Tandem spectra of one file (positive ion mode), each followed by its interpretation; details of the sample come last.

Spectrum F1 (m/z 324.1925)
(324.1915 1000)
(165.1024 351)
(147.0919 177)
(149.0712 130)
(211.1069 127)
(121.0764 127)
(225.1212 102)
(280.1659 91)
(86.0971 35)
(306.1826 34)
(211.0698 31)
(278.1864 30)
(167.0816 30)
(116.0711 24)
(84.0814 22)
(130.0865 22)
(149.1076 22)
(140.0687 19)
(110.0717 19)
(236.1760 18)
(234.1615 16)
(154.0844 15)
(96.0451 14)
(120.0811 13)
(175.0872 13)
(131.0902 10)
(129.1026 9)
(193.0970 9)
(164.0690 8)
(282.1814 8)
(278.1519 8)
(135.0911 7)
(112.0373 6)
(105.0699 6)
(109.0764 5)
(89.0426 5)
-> Likely formula C16H25N3O4 ([M+H]+, ion C16H26N3O4+). Class: Carboxylic acids and derivatives. Observed at 3.0 min.
Peak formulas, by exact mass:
- 84.0814 = C5H10N+
- 86.0971 = C5H12N+
- 96.0451 = C5H6NO+
- 110.0717 = C5H8N3+
- 116.0711 = C5H10NO2+
- 121.0764 = C7H9N2+
- 130.0865 = C6H12NO2+
- 147.0919 = C9H11N2+
- 149.0712 = C8H9N2O+
- 149.1076 = C9H13N2+
- 165.1024 = C9H13N2O+
- 167.0816 = C8H11N2O2+
- 234.1615 = C13H20N3O+
- 236.1760 = C13H22N3O+
- 278.1864 = C15H24N3O2+
- 280.1659 = C14H22N3O3+
- 306.1826 = C16H24N3O3+
- 324.1915 = precursor

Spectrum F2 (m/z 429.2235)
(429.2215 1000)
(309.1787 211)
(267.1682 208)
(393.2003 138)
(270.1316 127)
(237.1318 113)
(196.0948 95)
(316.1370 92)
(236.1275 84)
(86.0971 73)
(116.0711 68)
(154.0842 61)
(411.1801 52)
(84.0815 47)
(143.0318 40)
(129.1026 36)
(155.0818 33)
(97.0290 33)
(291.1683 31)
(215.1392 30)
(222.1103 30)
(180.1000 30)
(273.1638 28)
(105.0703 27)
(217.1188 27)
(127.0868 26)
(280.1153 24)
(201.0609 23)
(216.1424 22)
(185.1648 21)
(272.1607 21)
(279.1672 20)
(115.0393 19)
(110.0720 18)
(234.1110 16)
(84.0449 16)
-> Likely formula C18H34N2O8 ([M+Na]+, ion C18H34N2NaO8+). Class: Carboxylic acids and derivatives. Observed at 3.0 min.
Peak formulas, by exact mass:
- 84.0449 = C4H6NO+
- 84.0815 = C5H10N+
- 86.0971 = C5H12N+
- 97.0290 = C5H5O2+
- 105.0703 = C8H9+
- 115.0393 = C5H7O3+
- 116.0711 = C5H10NO2+
- 127.0868 = C6H11N2O+
- 129.1026 = C6H13N2O+
- 143.0318 = C4H8NaO4+
- 154.0842 = C6H13NNaO2+
- 155.0818 = C7H11N2O2+
- 180.1000 = C8H15NNaO2+
- 185.1648 = C10H21N2O+
- 196.0948 = C8H15NNaO3+
- 201.0609 = C5H13O8+
- 215.1392 = C10H19N2O3+
- 217.1188 = C9H17N2O4+
- 222.1103 = C10H17NNaO3+
- 234.1110 = C11H17NNaO3+
- 236.1275 = C11H19NNaO3+
- 267.1682 = C12H24N2NaO3+
- 270.1316 = C11H21NNaO5+
- 279.1672 = C13H24N2NaO3+
- 280.1153 = C12H19NNaO5+
- 291.1683 = C14H24N2NaO3+
- 309.1787 = C14H26N2NaO4+
- 316.1370 = C12H23NNaO7+
- 429.2215 = precursor

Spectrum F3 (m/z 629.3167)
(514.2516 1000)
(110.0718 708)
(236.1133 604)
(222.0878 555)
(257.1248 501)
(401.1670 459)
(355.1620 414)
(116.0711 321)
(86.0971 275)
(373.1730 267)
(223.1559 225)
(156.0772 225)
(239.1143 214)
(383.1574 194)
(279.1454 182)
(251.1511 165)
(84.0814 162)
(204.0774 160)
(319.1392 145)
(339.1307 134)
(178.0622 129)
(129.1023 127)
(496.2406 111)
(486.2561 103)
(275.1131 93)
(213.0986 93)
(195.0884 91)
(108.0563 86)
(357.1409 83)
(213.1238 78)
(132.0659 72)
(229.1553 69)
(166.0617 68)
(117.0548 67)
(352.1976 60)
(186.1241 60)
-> Likely formula C27H44N6O11 ([M+H]+, ion C27H45N6O11+). Class: Carboxylic acids and derivatives. Observed at 3.1 min.
Peak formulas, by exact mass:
- 84.0814 = C5H10N+
- 86.0971 = C5H12N+
- 108.0563 = C5H6N3+
- 110.0718 = C5H8N3+
- 116.0711 = C5H10NO2+
- 117.0548 = C5H9O3+
- 129.1023 = C6H13N2O+
- 132.0659 = C5H10NO3+
- 156.0772 = C6H10N3O2+
- 166.0617 = C7H8N3O2+
- 178.0622 = C8H8N3O2+
- 186.1241 = C8H16N3O2+
- 195.0884 = C8H11N4O2+
- 204.0774 = C10H10N3O2+
- 213.1238 = C10H17N2O3+
- 222.0878 = C10H12N3O3+
- 223.1559 = C11H19N4O+
- 229.1553 = C11H21N2O3+
- 236.1133 = C9H18NO6+
- 251.1511 = C12H19N4O2+
- 319.1392 = C14H23O8+
- 401.1670 = C16H25N4O8+
- 486.2561 = C21H36N5O8+
- 496.2406 = C22H34N5O8+
- 514.2516 = C22H36N5O9+
Possible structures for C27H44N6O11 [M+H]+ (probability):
- CCC(C)C(NC(=O)C(Cc1cnc[nH]1)NC(=O)C(NCC(=O)C(O)C(O)C(O)CO)C(C)O)C(=O)N1CCCC1C(=O)O (in silico), p=15%
- other, p=85%

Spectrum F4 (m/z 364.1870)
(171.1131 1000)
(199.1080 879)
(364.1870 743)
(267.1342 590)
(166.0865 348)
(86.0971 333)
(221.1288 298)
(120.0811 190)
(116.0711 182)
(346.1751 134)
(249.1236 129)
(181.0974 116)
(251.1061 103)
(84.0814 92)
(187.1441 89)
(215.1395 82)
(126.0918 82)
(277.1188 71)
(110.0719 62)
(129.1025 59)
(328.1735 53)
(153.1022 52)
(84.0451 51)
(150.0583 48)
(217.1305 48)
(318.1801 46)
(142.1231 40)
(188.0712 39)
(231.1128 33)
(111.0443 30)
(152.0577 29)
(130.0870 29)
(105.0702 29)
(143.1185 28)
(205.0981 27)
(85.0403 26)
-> Likely formula C18H25N3O5 ([M+H]+, ion C18H26N3O5+). Observed at 3.1 min.
Peak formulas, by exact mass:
- 84.0451 = C4H6NO+
- 84.0814 = C5H10N+
- 86.0971 = C5H12N+
- 110.0719 = C5H8N3+
- 116.0711 = C5H10NO2+
- 120.0811 = C8H10N+
- 126.0918 = C7H12NO+
- 129.1025 = C6H13N2O+
- 142.1231 = C8H16NO+
- 153.1022 = C8H13N2O+
- 166.0865 = C9H12NO2+
- 171.1131 = C8H15N2O2+
- 181.0974 = C9H13N2O2+
- 187.1441 = C9H19N2O2+
- 199.1080 = C9H15N2O3+
- 215.1395 = C10H19N2O3+
- 221.1288 = C12H17N2O2+
- 249.1236 = C13H17N2O3+
- 267.1342 = C13H19N2O4+
- 277.1188 = C14H17N2O4+
- 364.1870 = precursor
Possible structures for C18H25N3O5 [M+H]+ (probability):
- Pro-Thr-Phe, CC(O)C(NC(=O)C1CCCN1)C(=O)NC(Cc1ccccc1)C(=O)O, p=48%
- other, p=52%

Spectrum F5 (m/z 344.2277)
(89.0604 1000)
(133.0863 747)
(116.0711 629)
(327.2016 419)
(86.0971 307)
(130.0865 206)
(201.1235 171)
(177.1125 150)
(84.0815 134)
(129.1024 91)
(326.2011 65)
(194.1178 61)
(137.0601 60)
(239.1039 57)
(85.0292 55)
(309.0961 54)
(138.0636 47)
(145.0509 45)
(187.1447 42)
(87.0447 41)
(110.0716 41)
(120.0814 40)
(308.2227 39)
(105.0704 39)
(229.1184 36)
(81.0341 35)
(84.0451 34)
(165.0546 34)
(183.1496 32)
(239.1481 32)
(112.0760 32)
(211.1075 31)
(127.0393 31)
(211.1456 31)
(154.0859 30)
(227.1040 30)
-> The ion is C14H34NO8+. Class: Organooxygen compounds. Observed at 3.1 min.
Peak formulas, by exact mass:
- 85.0292 = C4H5O2+
- 87.0447 = C4H7O2+
- 89.0604 = C4H9O2+
- 133.0863 = C6H13O3+
- 137.0601 = C8H9O2+
- 145.0509 = C6H9O4+
- 177.1125 = C8H17O4+
- 327.2016 = C14H31O8+

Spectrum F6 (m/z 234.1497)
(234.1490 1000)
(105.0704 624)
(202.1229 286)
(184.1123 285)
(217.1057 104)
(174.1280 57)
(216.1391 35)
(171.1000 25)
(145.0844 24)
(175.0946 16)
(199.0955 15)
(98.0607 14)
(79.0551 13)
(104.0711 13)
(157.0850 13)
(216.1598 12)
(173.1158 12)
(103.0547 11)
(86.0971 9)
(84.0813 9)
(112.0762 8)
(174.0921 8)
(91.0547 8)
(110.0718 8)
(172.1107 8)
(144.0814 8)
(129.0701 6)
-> The ion is C14H20NO2+. Observed at 3.2 min.
Peak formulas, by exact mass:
- 105.0704 = C8H9+
- 174.1280 = C12H16N+
- 184.1123 = C13H14N+
- 202.1229 = C13H16NO+
- 216.1391 = C14H18NO+
- 234.1490 = precursor

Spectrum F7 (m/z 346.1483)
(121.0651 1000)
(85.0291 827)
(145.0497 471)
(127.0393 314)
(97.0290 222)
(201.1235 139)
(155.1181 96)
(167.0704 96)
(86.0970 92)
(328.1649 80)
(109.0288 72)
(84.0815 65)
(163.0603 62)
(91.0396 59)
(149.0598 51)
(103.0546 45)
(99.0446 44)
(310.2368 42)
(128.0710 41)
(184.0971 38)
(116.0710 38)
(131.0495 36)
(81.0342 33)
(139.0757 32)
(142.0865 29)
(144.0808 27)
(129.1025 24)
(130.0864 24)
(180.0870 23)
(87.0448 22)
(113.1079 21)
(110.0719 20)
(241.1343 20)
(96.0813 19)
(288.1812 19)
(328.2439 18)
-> Likely formula C15H20O8 ([M+NH4]+, ion C15H24NO8+). Observed at 3.2 min.
Peak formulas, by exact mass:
- 85.0291 = C4H5O2+
- 91.0396 = C3H7O3+
- 97.0290 = C5H5O2+
- 99.0446 = C5H7O2+
- 103.0546 = C8H7+
- 109.0288 = C6H5O2+
- 121.0651 = C8H9O+
- 127.0393 = C6H7O3+
- 145.0497 = C6H9O4+
- 149.0598 = C9H9O2+
- 163.0603 = C6H11O5+
- 167.0704 = C9H11O3+
Possible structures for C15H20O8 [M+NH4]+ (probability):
- 3-phenyllactyl-glucose, O=C(OC1OC(CO)C(O)C(O)C1O)C(O)Cc1ccccc1, p=14%
- O=C(O)C(Cc1ccccc1)OC1OC(CO)C(O)C(O)C1O (in silico), p=6%
- O=C(O)C(COC1OC(CO)C(O)C(O)C1O)c1ccccc1, p=3%
- other, p=77%

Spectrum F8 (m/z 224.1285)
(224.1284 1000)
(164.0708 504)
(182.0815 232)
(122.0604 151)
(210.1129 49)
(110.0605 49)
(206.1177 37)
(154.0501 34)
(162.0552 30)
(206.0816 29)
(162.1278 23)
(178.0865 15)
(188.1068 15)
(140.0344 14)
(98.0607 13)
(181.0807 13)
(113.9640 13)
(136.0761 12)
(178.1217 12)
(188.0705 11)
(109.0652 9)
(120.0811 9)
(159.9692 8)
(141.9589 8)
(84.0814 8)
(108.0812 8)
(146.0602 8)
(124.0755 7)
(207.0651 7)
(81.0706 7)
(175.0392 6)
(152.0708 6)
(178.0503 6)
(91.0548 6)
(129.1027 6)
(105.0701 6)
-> The ion is C12H18NO3+. Observed at 3.3 min.
Peak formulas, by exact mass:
- 110.0605 = C6H8NO+
- 122.0604 = C7H8NO+
- 154.0501 = C7H8NO3+
- 162.0552 = C9H8NO2+
- 162.1278 = C11H16N+
- 164.0708 = C9H10NO2+
- 182.0815 = C9H12NO3+
- 206.1177 = C12H16NO2+
- 210.1129 = C11H16NO3+
- 224.1284 = precursor

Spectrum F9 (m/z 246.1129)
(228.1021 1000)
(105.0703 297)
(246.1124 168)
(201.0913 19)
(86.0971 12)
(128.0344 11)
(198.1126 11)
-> The ion is C14H16NO3+. Observed at 3.3 min.
Peak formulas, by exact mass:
- 105.0703 = C8H9+
- 228.1021 = C14H14NO2+
- 246.1124 = precursor

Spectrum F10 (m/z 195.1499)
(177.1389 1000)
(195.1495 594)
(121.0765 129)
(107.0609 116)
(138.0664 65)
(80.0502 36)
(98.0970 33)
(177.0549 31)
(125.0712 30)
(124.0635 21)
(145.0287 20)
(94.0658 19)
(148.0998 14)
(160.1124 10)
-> The ion is C11H19N2O+. Class: Pyridines and derivatives. Observed at 3.3 min.
Peak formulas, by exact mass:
- 107.0609 = C6H7N2+
- 121.0765 = C7H9N2+
- 177.1389 = C11H17N2+
- 195.1495 = precursor

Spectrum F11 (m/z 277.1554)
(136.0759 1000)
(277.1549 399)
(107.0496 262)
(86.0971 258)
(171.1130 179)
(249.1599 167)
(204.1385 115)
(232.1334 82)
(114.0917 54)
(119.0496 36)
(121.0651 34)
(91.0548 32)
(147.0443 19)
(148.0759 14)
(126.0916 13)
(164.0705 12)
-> [M+H]+, C15H20N2O3, CC(C)CC1NC(=O)C(Cc2ccc(O)cc2)NC1=O, Cyclo(Tyr-Leu) [level 2] A positional isomer or stereoisomer could give the same spectrum. (Organic acids and derivatives / Carboxylic acids and derivatives). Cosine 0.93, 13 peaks. Observed at 3.3 min.
Peak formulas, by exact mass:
- 86.0971 = C5H12N+
- 91.0548 = C7H7+
- 107.0496 = C7H7O+
- 114.0917 = C6H12NO+
- 119.0496 = C8H7O+
- 121.0651 = C8H9O+
- 126.0916 = C7H12NO+
- 136.0759 = C8H10NO+
- 147.0443 = C9H7O2+
- 148.0759 = C9H10NO+
- 164.0705 = C9H10NO2+
- 171.1130 = C8H15N2O2+
- 204.1385 = C13H18NO+
- 232.1334 = C14H18NO2+
- 249.1599 = C14H21N2O2+
- 277.1549 = precursor

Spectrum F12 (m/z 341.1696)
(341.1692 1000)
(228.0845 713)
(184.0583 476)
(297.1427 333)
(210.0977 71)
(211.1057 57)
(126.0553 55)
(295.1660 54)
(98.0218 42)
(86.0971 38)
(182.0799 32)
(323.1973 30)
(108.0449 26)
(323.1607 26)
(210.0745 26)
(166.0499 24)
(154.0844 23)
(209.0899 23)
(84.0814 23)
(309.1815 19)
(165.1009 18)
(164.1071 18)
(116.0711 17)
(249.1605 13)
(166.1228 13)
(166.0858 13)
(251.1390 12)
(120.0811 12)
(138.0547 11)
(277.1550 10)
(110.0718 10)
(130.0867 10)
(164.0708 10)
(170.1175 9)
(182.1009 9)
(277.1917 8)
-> Likely formula C14H26N2O6 ([M+Na]+, ion C14H26N2NaO6+). Observed at 3.3 min.
Peak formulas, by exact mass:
- 86.0971 = C5H12N+
- 98.0218 = C2H5NNaO2+
- 126.0553 = C6H8NO2+
- 182.0799 = C7H13NNaO3+
- 184.0583 = C6H11NNaO4+
- 210.0977 = C7H16NO6+
- 211.1057 = C8H16N2NaO3+
- 228.0845 = C8H15NNaO5+
- 297.1427 = C12H22N2NaO5+
- 341.1692 = precursor

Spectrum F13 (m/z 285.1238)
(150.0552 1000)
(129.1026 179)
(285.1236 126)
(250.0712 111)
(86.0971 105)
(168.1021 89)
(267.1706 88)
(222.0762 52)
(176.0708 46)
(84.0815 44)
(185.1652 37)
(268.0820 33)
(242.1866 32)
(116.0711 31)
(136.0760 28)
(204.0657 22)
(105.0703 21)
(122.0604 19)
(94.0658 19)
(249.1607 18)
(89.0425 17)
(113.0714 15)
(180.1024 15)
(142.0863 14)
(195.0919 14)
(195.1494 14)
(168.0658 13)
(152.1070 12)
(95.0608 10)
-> The ion is C16H17N2O3+. Observed at 3.4 min.
Peak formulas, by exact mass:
- 84.0815 = C5H10N+
- 150.0552 = C8H8NO2+
- 176.0708 = C10H10NO2+
- 285.1236 = precursor

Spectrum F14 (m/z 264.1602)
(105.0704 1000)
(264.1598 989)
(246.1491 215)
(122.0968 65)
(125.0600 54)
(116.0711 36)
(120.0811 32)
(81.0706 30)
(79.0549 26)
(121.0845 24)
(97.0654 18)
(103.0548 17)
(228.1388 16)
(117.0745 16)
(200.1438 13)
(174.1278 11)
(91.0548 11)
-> Likely formula C15H21NO3 ([M+H]+, ion C15H22NO3+). Observed at 3.4 min.
Peak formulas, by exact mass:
- 105.0704 = C8H9+
- 122.0968 = C8H12N+
- 125.0600 = C7H9O2+
- 246.1491 = C15H20NO2+
- 264.1598 = precursor
Possible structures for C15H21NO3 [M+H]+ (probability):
- O=C(O)C1CCC(O)C(NCCc2ccccc2)C1 (in silico), p=7%
- 7-oxo-7-(2-phenylethylamino)heptanoic acid, O=C(O)CCCCCC(=O)NCCc1ccccc1 (in silico), p=6%
- other, p=87%

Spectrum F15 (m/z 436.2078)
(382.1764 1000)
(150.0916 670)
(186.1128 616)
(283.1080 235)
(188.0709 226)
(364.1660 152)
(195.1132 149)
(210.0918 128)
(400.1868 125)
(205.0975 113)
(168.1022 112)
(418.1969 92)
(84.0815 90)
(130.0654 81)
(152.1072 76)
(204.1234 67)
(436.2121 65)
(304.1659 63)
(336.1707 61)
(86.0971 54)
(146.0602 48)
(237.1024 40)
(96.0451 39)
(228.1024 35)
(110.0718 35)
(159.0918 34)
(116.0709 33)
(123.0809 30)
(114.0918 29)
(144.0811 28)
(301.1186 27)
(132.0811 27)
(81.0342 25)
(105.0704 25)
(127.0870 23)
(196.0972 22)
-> The ion is C21H30N3O7+. This ion alone may not settle the call. Observed at 3.4 min.
Peak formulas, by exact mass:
- 84.0815 = C5H10N+
- 86.0971 = C5H12N+
- 130.0654 = C9H8N+
- 146.0602 = C9H8NO+
- 150.0916 = C9H12NO+
- 152.1072 = C9H14NO+
- 168.1022 = C9H14NO2+
- 186.1128 = C9H16NO3+
- 188.0709 = C11H10NO2+
- 195.1132 = C10H15N2O2+
- 204.1234 = C9H18NO4+
- 205.0975 = C11H13N2O2+
- 210.0918 = C14H12NO+
- 304.1659 = C16H22N3O3+
- 336.1707 = C20H22N3O2+
- 364.1660 = C21H22N3O3+
- 382.1764 = C21H24N3O4+
- 400.1868 = C21H26N3O5+
- 418.1969 = C21H28N3O6+
- 436.2121 = precursor

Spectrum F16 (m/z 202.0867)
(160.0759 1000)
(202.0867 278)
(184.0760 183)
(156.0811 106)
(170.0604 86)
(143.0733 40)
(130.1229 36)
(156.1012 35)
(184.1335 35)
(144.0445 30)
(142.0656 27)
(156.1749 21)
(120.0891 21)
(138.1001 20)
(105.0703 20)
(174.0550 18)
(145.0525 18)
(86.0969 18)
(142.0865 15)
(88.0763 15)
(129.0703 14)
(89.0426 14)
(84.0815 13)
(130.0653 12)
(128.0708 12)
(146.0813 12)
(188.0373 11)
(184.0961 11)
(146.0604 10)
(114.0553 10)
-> The ion is C12H12NO2+. Observed at 3.4 min.
Peak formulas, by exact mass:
- 156.0811 = C11H10N+
- 160.0759 = C10H10NO+
- 170.0604 = C11H8NO+
- 184.0760 = C12H10NO+
- 202.0867 = precursor

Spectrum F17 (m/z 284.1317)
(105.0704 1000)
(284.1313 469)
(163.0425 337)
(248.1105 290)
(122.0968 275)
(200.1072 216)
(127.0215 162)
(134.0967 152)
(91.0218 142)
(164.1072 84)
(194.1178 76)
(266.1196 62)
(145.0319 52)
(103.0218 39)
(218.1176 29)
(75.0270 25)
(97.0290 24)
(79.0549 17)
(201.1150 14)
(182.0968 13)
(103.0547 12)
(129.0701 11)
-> Likely formula C14H21NO3S ([M+H]+, ion C14H22NO3S+). Observed at 3.5 min.
Peak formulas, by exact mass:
- 91.0218 = C3H7OS+
- 105.0704 = C8H9+
- 122.0968 = C8H12N+
- 127.0215 = C6H7OS+
- 134.0967 = C9H12N+
- 145.0319 = C6H9O2S+
- 163.0425 = C6H11O3S+
- 164.1072 = C10H14NO+
- 194.1178 = C11H16NO2+
- 200.1072 = C13H14NO+
- 248.1105 = C14H18NOS+
- 284.1313 = precursor

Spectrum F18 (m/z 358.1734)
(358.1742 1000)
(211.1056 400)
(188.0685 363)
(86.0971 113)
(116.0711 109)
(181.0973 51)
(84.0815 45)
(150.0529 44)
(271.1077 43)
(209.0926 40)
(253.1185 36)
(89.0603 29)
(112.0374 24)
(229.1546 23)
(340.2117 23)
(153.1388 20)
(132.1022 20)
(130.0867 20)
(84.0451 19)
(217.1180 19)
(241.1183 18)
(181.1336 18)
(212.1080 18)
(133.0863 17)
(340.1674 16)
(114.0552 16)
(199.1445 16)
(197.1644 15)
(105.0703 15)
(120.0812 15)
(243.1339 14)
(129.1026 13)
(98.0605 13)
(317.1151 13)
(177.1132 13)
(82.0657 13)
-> Likely formula C17H25N3O4 ([M+Na]+, ion C17H25N3NaO4+). This ion alone may not settle the call. Observed at 3.5 min.
Peak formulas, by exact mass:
- 84.0451 = C4H6NO+
- 84.0815 = C5H10N+
- 86.0971 = C5H12N+
- 112.0374 = C3H7NNaO2+
- 116.0711 = C5H10NO2+
- 130.0867 = C6H12NO2+
- 132.1022 = C6H14NO2+
- 150.0529 = C6H9NNaO2+
- 153.1388 = C9H17N2+
- 181.0973 = C9H13N2O2+
- 181.1336 = C10H17N2O+
- 188.0685 = C9H11NNaO2+
- 209.0926 = C10H13N2O3+
- 211.1056 = C8H16N2NaO3+
- 217.1180 = C9H17N2O4+
- 229.1546 = C11H21N2O3+
- 241.1183 = C11H17N2O4+
- 253.1185 = C12H17N2O4+
- 271.1077 = C15H15N2O3+
- 358.1742 = precursor

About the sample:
Source: Mus musculus
MS platform: Q Exactive
Study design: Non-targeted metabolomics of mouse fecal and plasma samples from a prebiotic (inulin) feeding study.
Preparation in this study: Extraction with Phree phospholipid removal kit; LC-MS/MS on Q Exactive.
Extract: Phree phospholipid removal kit
Treatment: inulin prebiotic
Material: feces
Title: Plasma and Fecal Samples
